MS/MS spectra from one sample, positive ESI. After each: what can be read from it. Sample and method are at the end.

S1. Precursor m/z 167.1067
# large, above 30% of base peak
167.107 [precursor]
# medium, 10-30%
93.070 [C7H9+], 107.086 [C8H11+], 111.021, 121.101 [C9H13+], 139.075 [C8H11O2+], 149.096 [C10H13O+], 149.133
# small, below 10%
79.054 [C6H7+], 81.070 [C6H9+], 95.086 [C7H11+], 97.028 [C5H5O2+], 97.065 [C6H9O+], 105.034 [C7H5O+], 105.070 [C8H9+], 109.065 [C7H9O+], 109.101 [C8H13+], 121.065 [C8H9O+], 123.080 [C8H11O+], 123.117 [C9H15+], 125.060 [C7H9O2+], 125.096 [C8H13O+], 131.086 [C10H11+], 139.052, 139.112 [C9H15O+], 149.023, 149.045, 149.060
ID: The ion is C10H15O2+. Possibly formed in the source. RT = 1015 s

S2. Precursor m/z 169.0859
# large, above 30% of base peak
107.086 [C8H11+], 109.101, 123.117, 151.112
# medium, 10-30%
81.070 [C6H9+], 93.070 [C7H9+], 95.086 [C7H11+], 109.065 [C7H9O+], 123.080 [C8H11O+], 133.101
# small, below 10%
57.034, 67.054 [C5H7+], 69.070, 71.049, 79.054, 83.086, 85.065, 91.054, 95.049, 105.070 [C8H9+], 109.029, 111.044, 111.080 [C7H11O+], 113.060, 127.075, 151.076 [C9H11O2+], 151.148, 169.086 [precursor]
ID: Likely formula C9H12O3 ([M+H]+, ion C9H13O3+). RT = 1017 s

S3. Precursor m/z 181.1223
# large, above 30% of base peak
123.081 [C8H11O+], 181.122 [precursor]
# medium, 10-30%
106.037, 121.101 [C9H13+], 135.117 [C10H15+], 163.112 [C11H15O+], 163.148
# small, below 10%
79.054 [C6H7+], 81.070 [C6H9+], 89.060, 90.063, 93.070 [C7H9+], 95.086 [C7H11+], 97.028 [C5H5O2+], 102.100, 105.034, 107.070, 107.086 [C8H11+], 108.073, 109.101 [C8H13+], 111.080 [C7H11O+], 123.117 [C9H15+], 135.080 [C9H11O+], 139.075 [C8H11O2+], 145.102 [C11H13+], 153.128 [C10H17O+], 163.075, 164.136
ID: The ion is C11H17O2+. RT = 1018 s.
Chance of each structure for C11H16O2 [M+H]+: Dihydroactinidiolide, CC1(C)CCCC2(C)OC(=O)C=C12: 0.09; CC1=C(C)C2(C)CC(=O)OC2(C)C1: 0.04; something else: 0.87

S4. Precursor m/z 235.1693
# large, above 30% of base peak
235.169 [precursor]
# medium, 10-30%
179.107 [C11H15O2+]
# small, below 10%
57.070 [C4H9+], 66.905, 95.086 [C7H11+], 101.060 [C5H9O2+], 119.085 [C9H11+], 123.044 [C7H7O2+], 147.117 [C11H15+], 173.081, 175.111 [C12H15O+], 175.148 [C13H19+], 177.164 [C13H21+], 191.179 [C14H23+], 193.122 [C12H17O2+], 217.195, 218.111
ID: Likely formula C15H22O2 ([M+H]+, ion C15H23O2+). RT = 1020 s

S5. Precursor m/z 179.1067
# large, above 30% of base peak
119.086 [C9H11+], 161.096 [C11H13O+], 179.107 [precursor]
# medium, 10-30%
59.049 [C3H7O+], 73.028 [C3H5O2+], 105.034 [C7H5O+], 161.060, 161.132
# small, below 10%
57.070 [C4H9+], 79.054 [C6H7+], 81.070 [C6H9+], 91.054 [C7H7+], 93.070 [C7H9+], 95.049 [C6H7O+], 95.085 [C7H11+], 105.070 [C8H9+], 109.101 [C8H13+], 121.065 [C8H9O+], 121.101 [C9H13+], 123.117 [C9H15+], 133.065 [C9H9O+], 133.101 [C10H13+], 135.080 [C9H11O+], 135.117 [C10H15+], 137.060 [C8H9O2+], 137.096 [C9H13O+], 151.019, 151.112 [C10H15O+]
ID: The ion is C11H15O2+. RT = 1022 s

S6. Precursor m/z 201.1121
# large, above 30% of base peak
57.070 [C4H9+], 81.070 [C6H9+], 95.086 [C7H11+], 101.060 [C5H9O2+], 108.044, 109.101 [C8H13+], 111.044 [C6H7O2+], 129.055 [C6H9O3+], 147.065 [C6H11O4+], 155.975, 177.956, 201.111 [precursor]
# medium, 10-30%
55.055 [C4H7+], 67.054 [C5H7+], 73.065 [C4H9O+], 83.049 [C5H7O+], 83.086 [C6H11+], 97.065 [C6H9O+], 105.070 [C8H9+], 123.080 [C8H11O+], 123.117 [C9H15+], 131.974, 141.091 [C8H13O2+], 145.101, 156.983, 165.091 [C10H13O2+], 174.993, 183.102 [C10H15O3+]
ID: The ion is C10H17O4+. RT = 1022 s

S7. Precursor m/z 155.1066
# large, above 30% of base peak
67.054 [C5H7+], 81.070 [C6H9+], 95.086 [C7H11+], 109.101 [C8H13+], 137.096 [C9H13O+], 155.107 [precursor]
# medium, 10-30%
93.070 [C7H9+], 95.049 [C6H7O+], 119.086 [C9H11+], 131.974, 137.133
# small, below 10%
55.055 [C4H7+], 57.034 [C3H5O+], 57.070 [C4H9+], 69.070 [C5H9+], 71.049 [C4H7O+], 72.937, 85.065 [C5H9O+], 90.947, 91.054 [C7H7+], 97.065 [C6H9O+], 97.101 [C7H13+], 99.044 [C5H7O2+], 109.065 [C7H9O+], 111.080 [C7H11O+], 113.060 [C6H9O2+], 113.964, 127.112
ID: The ion is C9H15O2+. RT = 1026 s

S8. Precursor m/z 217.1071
# large, above 30% of base peak
111.044 [C6H7O2+], 111.117 [C8H15+], 155.070 [C8H11O3+], 173.081 [C8H13O4+], 217.107 [precursor]
# medium, 10-30%
69.070 [C5H9+], 89.060 [C4H9O2+], 129.055 [C6H9O3+]
# small, below 10%
55.012, 55.055 [C4H7+], 57.070, 71.049, 71.086, 83.049 [C5H7O+], 83.086, 85.065, 85.101, 89.023, 101.060 [C5H9O2+], 105.145, 111.081, 127.075, 129.128 [C8H17O+], 143.086, 147.065, 170.013, 199.097 [C10H15O4+], 212.209
ID: Ion formula probably C10H17O5+. RT = 1026 s

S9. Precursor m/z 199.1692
# large, above 30% of base peak
69.070 [C5H9+], 111.117 [C8H15+]
# medium, 10-30%
55.055 [C4H7+], 83.086 [C6H11+], 97.101 [C7H13+], 121.101 [C9H13+], 163.148 [C12H19+], 181.122, 199.169 [precursor]
# small, below 10%
57.070 [C4H9+], 71.049 [C4H7O+], 81.070 [C6H9+], 93.070 [C7H9+], 95.086 [C7H11+], 97.065 [C6H9O+], 107.086 [C8H11+], 111.080 [C7H11O+], 123.081, 123.117 [C9H15+], 125.096 [C8H13O+], 135.117 [C10H15+], 139.112 [C9H15O+], 143.086, 153.091, 153.128 [C10H17O+], 163.112, 181.086, 181.159 [C12H21O+]
ID: The ion is C12H23O2+. RT = 1027 s

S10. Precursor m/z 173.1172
# large, above 30% of base peak
67.054 [C5H7+], 95.086 [C7H11+], 109.101 [C8H13+], 113.060 [C6H9O2+], 149.962, 155.070, 155.107 [C9H15O2+], 167.972
# medium, 10-30%
69.070 [C5H9+], 71.049 [C4H7O+], 81.070 [C6H9+], 85.065 [C5H9O+], 89.060 [C4H9O2+], 95.049 [C6H7O+], 97.065 [C6H9O+], 111.044 [C6H7O2+], 117.091 [C6H13O2+], 127.075 [C7H11O2+], 127.112 [C8H15O+], 129.055 [C6H9O3+], 137.096 [C9H13O+], 144.983, 150.014, 173.117 [precursor]
# small, below 10%
93.070 [C7H9+], 99.044 [C5H7O2+], 109.065 [C7H9O+], 131.951
ID: The ion is C9H17O3+. RT = 1027 s

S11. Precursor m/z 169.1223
# large, above 30% of base peak
107.086 [C8H11+], 109.101 [C8H13+], 123.117 [C9H15+], 151.112 [C10H15O+]
# medium, 10-30%
81.070 [C6H9+], 93.070 [C7H9+], 95.086 [C7H11+], 109.065 [C7H9O+], 123.081 [C8H11O+], 133.101 [C10H13+], 169.122 [precursor]
# small, below 10%
55.055, 67.054 [C5H7+], 69.070, 71.049 [C4H7O+], 79.054, 83.086, 85.065, 91.054, 95.049, 105.070 [C8H9+], 111.044, 111.081 [C7H11O+], 113.060, 127.075, 141.091, 151.075, 151.148
ID: Likely formula C10H16O2 ([M+H]+, ion C10H17O2+). RT = 1030 s

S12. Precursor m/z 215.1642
# large, above 30% of base peak
109.101 [C8H13+], 127.112 [C8H15O+]
# medium, 10-30%
71.049 [C4H7O+], 95.086 [C7H11+], 123.080
# small, below 10%
55.055, 57.070 [C4H9+], 67.054, 69.070 [C5H9+], 73.065, 81.070 [C6H9+], 83.086 [C6H11+], 89.060, 97.065 [C6H9O+], 99.044, 101.060 [C5H9O2+], 109.065, 111.044, 119.086, 121.028, 121.101 [C9H13+], 129.055 [C6H9O3+], 137.096, 145.123, 147.065, 161.133, 197.117, 215.165 [precursor]
ID: The ion is C12H23O3+. RT = 1032 s

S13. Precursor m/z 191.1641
# large, above 30% of base peak
59.049 [C3H7O+]
# medium, 10-30%
57.070 [C4H9+], 85.101 [C6H13+], 89.060 [C4H9O2+], 107.070 [C4H11O3+], 135.117, 145.065, 145.101, 172.977, 173.060, 173.096
# small, below 10%
55.055, 69.070 [C5H9+], 73.028 [C3H5O2+], 73.065, 83.086, 95.086 [C7H11+], 107.086 [C8H11+], 115.112, 117.070, 121.101 [C9H13+], 129.036, 131.086, 133.101, 135.081, 149.133, 167.972, 173.133
ID: Likely formula C10H22O3 ([M+H]+, ion C10H23O3+). RT = 1032 s

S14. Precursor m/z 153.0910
# large, above 30% of base peak
111.044 [C6H7O2+], 125.060 [C7H9O2+], 153.091 [precursor]
# medium, 10-30%
93.034 [C6H5O+], 93.070 [C7H9+], 95.086 [C7H11+], 97.065 [C6H9O+], 107.086 [C8H11+], 109.101 [C8H13+], 121.029, 135.081 [C9H11O+], 135.117
# small, below 10%
55.055, 65.039 [C5H5+], 67.054, 69.070 [C5H9+], 71.049, 79.054 [C6H7+], 81.070 [C6H9+], 83.049 [C5H7O+], 95.049 [C6H7O+], 97.008, 97.029 [C5H5O2+], 109.065, 110.036, 111.081 [C7H11O+], 125.003, 125.096 [C8H13O+]
ID: The ion is C9H13O2+. RT = 1033 s

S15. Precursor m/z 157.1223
# large, above 30% of base peak
69.070 [C5H9+], 81.070 [C6H9+], 93.070 [C7H9+], 95.086 [C7H11+], 97.065 [C6H9O+], 97.101 [C7H13+], 111.080 [C7H11O+], 111.117 [C8H15+], 121.101 [C9H13+], 139.075, 139.112 [C9H15O+], 157.122 [precursor]
# medium, 10-30%
55.055 [C4H7+], 79.054 [C6H7+], 83.049 [C5H7O+], 83.086 [C6H11+], 99.080 [C6H11O+]
# small, below 10%
57.070 [C4H9+], 67.054 [C5H7+], 71.049 [C4H7O+], 83.013, 101.023, 101.060 [C5H9O2+], 111.044, 115.075 [C6H11O2+], 121.065, 129.091 [C7H13O2+], 143.034
ID: Likely formula C9H16O2 ([M+H]+, ion C9H17O2+). Likely class: Lactones. RT = 1035 s.
Chance of each structure for C9H16O2 [M+H]+: Delta-nonalactone, CCCCC1CCCC(=O)O1: 0.10; Allyl hexanoate, C=CCOC(=O)CCCCC: 0.08; Hept-trans-2-en-1-yl acetate, CCCCC=CCOC(C)=O: 0.06; 8-ethyloxocan-2-one, CCC1CCCCCC(=O)O1: 0.06; -Nonanolactone, CCCCCC1CCC(=O)O1: 0.05; something else: 0.65

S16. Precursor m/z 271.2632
# large, above 30% of base peak
229.216 [C14H29O2+], 271.263 [precursor]
# medium, 10-30%
57.070 [C4H9+], 83.086 [C6H11+], 103.075 [C5H11O2+], 218.759
# small, below 10%
120.865, 218.770
ID: Likely formula C17H34O2 ([M+H]+, ion C17H35O2+). Likely class: Fatty Acyls. RT = 1035 s.
Chance of each structure for C17H34O2 [M+H]+: Isopropyl myristate, CCCCCCCCCCCCCC(=O)OC(C)C: 0.49; dodecyl pentanoate, CCCCCCCCCCCCOC(=O)CCCC: 0.08; Propyl tetradecanoate, CCCCCCCCCCCCCC(=O)OCCC: 0.04; something else: 0.39

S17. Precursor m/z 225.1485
# large, above 30% of base peak
225.149 [precursor]
# medium, 10-30%
121.065 [C8H9O+], 149.096 [C10H13O+]
# small, below 10%
57.070 [C4H9+], 81.070 [C6H9+], 93.070 [C7H9+], 95.085 [C7H11+], 97.101 [C7H13+], 105.033 [C7H5O+], 105.070 [C8H9+], 107.085 [C8H11+], 109.065 [C7H9O+], 109.101 [C8H13+], 119.049 [C8H7O+], 121.101 [C9H13+], 123.117 [C9H15+], 127.076 [C7H11O2+], 127.112 [C8H15O+], 133.065, 146.143, 155.070 [C8H11O3+], 169.046, 169.087 [C9H13O3+], 169.122 [C10H17O2+], 207.138 [C13H19O2+], 207.174, 208.128, 221.248
ID: The ion is C13H21O3+. RT = 1035 s

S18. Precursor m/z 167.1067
# large, above 30% of base peak
167.107 [precursor]
# medium, 10-30%
93.070 [C7H9+], 107.086 [C8H11+], 111.021, 121.101 [C9H13+], 149.096 [C10H13O+], 149.133
# small, below 10%
69.070 [C5H9+], 79.054 [C6H7+], 81.070 [C6H9+], 95.086 [C7H11+], 97.029 [C5H5O2+], 97.065 [C6H9O+], 105.034 [C7H5O+], 109.065 [C7H9O+], 109.101 [C8H13+], 111.044 [C6H7O2+], 111.081 [C7H11O+], 121.065 [C8H9O+], 123.117 [C9H15+], 125.060 [C7H9O2+], 125.096 [C8H13O+], 139.052, 139.075 [C8H11O2+], 139.112 [C9H15O+], 149.023, 149.045, 149.060
ID: The ion is C10H15O2+. Possibly formed in the source. RT = 1036 s

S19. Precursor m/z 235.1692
# large, above 30% of base peak
235.169 [precursor]
# medium, 10-30%
179.107 [C11H15O2+]
# small, below 10%
57.070 [C4H9+], 95.086 [C7H11+], 101.060 [C5H9O2+], 102.988, 107.085 [C8H11+], 107.885, 119.086 [C9H11+], 123.044 [C7H7O2+], 161.132 [C12H17+], 175.148 [C13H19+], 183.808, 189.164 [C14H21+], 191.180 [C14H23+], 193.122 [C12H17O2+], 217.108, 217.195, 218.110, 221.909
ID: Likely formula C15H22O2 ([M+H]+, ion C15H23O2+). RT = 1041 s

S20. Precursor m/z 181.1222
# large, above 30% of base peak
123.080 [C8H11O+], 181.122 [precursor]
# medium, 10-30%
105.034, 106.037, 107.086 [C8H11+], 121.101 [C9H13+], 135.117 [C10H15+], 163.112 [C11H15O+], 163.148
# small, below 10%
81.070 [C6H9+], 89.060, 90.063, 93.070 [C7H9+], 95.086 [C7H11+], 97.028 [C5H5O2+], 97.065 [C6H9O+], 107.070, 108.074, 109.101 [C8H13+], 111.080 [C7H11O+], 121.065 [C8H9O+], 125.096 [C8H13O+], 135.080 [C9H11O+], 139.075 [C8H11O2+], 145.101 [C11H13+], 153.091 [C9H13O2+], 163.075, 164.136
ID: The ion is C11H17O2+. RT = 1041 s.
Chance of each structure for C11H16O2 [M+H]+: Dihydroactinidiolide, CC1(C)CCCC2(C)OC(=O)C=C12: 0.09; CC1=C(C)C2(C)CC(=O)OC2(C)C1: 0.04; something else: 0.87

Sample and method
Instrument: Q Exactive HF
Study design: Interlaboratory comparison of LC-MS/MS analysis of marine dissolved organic matter (DOM) and an algae extract. Samples include an algae extract, a marine DOM sample, and mixtures of the two at different ratios, with QC mix and water blanks.
Preparation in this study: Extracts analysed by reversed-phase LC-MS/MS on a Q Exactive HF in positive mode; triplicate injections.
Run type: pooled QC
Method: positive mode LC-MS/MS, Q Exactive HF
Study: DOM Interlab-LCMS 2021 - Lab24
